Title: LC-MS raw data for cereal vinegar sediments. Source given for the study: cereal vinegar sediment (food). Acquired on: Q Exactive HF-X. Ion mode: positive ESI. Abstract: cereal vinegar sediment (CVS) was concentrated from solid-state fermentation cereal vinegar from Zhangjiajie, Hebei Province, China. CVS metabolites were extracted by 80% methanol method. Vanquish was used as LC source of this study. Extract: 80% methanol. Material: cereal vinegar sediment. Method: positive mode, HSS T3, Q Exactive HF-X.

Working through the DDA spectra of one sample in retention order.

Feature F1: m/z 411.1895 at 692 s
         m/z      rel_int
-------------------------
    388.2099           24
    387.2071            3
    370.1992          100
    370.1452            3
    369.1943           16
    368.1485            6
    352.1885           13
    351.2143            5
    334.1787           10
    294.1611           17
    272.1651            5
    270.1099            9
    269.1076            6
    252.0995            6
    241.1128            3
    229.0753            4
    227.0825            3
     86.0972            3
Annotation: Unassigned.

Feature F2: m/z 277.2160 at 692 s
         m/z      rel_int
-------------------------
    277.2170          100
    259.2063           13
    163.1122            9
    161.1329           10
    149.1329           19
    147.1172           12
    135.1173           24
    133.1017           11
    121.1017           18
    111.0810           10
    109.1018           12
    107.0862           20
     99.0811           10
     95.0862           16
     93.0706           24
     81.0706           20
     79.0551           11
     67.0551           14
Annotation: Ion formula C18H29O2+; adduct and structure open. Confidence 1.00.
Fragment ions: m/z 277.2170 C18H29O2+ (precursor) | m/z 259.2063 C18H27O+ | m/z 163.1122 C11H15O+ | m/z 161.1329 C12H17+ | m/z 149.1329 C11H17+ | m/z 147.1172 C11H15+ | m/z 135.1173 C10H15+ | m/z 133.1017 C10H13+ | m/z 121.1017 C9H13+ | m/z 111.0810 C7H11O+ | m/z 109.1018 C8H13+ | m/z 107.0862 C8H11+ | m/z 99.0811 C6H11O+ | m/z 95.0862 C7H11+ | m/z 93.0706 C7H9+ | m/z 81.0706 C6H9+ | m/z 79.0551 C6H7+ | m/z 67.0551 C5H7+

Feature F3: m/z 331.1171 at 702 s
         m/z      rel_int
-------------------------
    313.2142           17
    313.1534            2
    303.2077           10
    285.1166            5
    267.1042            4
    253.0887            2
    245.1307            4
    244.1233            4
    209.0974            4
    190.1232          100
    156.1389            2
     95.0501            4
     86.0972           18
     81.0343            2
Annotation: Unknown.

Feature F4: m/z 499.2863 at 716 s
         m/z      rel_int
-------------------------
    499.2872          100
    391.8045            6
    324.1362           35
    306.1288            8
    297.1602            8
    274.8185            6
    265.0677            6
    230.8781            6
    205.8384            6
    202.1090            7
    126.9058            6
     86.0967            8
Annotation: No annotation.

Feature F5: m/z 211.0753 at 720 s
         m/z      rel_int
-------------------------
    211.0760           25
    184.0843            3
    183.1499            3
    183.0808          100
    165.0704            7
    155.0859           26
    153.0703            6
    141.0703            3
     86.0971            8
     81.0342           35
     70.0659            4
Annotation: Ion formula C14H11O2+; adduct and structure open. Confidence 1.00.
Fragment ions: m/z 211.0760 C14H11O2+ (precursor) | m/z 183.0808 C13H11O+ | m/z 165.0704 C13H9+ | m/z 155.0859 C12H11+ | m/z 153.0703 C12H9+ | m/z 81.0342 C5H5O+
